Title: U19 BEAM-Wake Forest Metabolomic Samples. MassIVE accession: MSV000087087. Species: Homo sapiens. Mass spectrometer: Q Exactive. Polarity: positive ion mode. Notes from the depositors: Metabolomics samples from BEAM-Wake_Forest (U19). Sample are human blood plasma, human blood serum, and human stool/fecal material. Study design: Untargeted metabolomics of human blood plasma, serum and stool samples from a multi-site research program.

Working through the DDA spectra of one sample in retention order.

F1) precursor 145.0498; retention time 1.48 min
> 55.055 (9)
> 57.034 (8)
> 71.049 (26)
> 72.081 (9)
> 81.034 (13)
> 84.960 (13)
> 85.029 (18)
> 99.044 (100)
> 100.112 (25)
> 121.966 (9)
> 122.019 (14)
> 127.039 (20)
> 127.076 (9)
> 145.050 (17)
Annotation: The ion is C6H9O4+.
Assigned peaks: 55.055 = C4H7+ (C2H2O4 lost) | 57.034 = C3H5O+ (C3H4O3 lost) | 71.049 = C4H7O+ (C2H2O3 lost) | 81.034 = C5H5O+ (CH2O2 + H2O lost) | 85.029 = C4H5O2+ (C2H4O2 lost) | 99.044 = C5H7O2+ (CH2O2 lost) | 127.039 = C6H7O3+ (H2O lost) | 145.050 = C6H9O4+ (precursor)

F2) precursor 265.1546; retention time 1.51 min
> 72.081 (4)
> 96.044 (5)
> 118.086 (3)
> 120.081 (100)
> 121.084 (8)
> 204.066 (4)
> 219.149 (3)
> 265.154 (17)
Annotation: [M+H]+, C14H20N2O3, CC(C)C(NC(=O)C(N)Cc1ccccc1)C(=O)O, Phenylalanylvaline [level 2] Regioisomers cannot be ruled out by MS2.
Assigned peaks: 72.081 = C4H10N+ valine immonium | 118.086 = C5H12NO2+ (piece *NC(C(=O)O)C(C)C) | 120.081 = C8H10N+ phenylalanine immonium | 219.149 = C13H19N2O+ (CH2O2 lost) | 265.154 = C14H21N2O3+ (precursor)

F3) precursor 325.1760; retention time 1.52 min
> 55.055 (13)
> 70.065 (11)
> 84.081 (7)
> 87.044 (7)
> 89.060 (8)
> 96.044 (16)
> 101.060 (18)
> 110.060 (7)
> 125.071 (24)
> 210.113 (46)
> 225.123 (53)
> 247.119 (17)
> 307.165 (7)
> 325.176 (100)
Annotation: C16H25N2O5+; most likely C16H24N2O5 as [M+H]+. No structure assigned.
Assigned peaks: 55.055 = C4H7+ | 70.065 = C4H8N+ | 84.081 = C5H10N+ | 87.044 = C4H7O2+ | 89.060 = C4H9O2+ | 96.044 = C5H6NO+ | 101.060 = C5H9O2+ | 110.060 = C6H8NO+ | 125.071 = C6H9N2O+ | 210.113 = C11H16NO3+ | 225.123 = C11H17N2O3+ | 307.165 = C16H23N2O4+ (H2O lost) | 325.176 = C16H25N2O5+ (precursor)
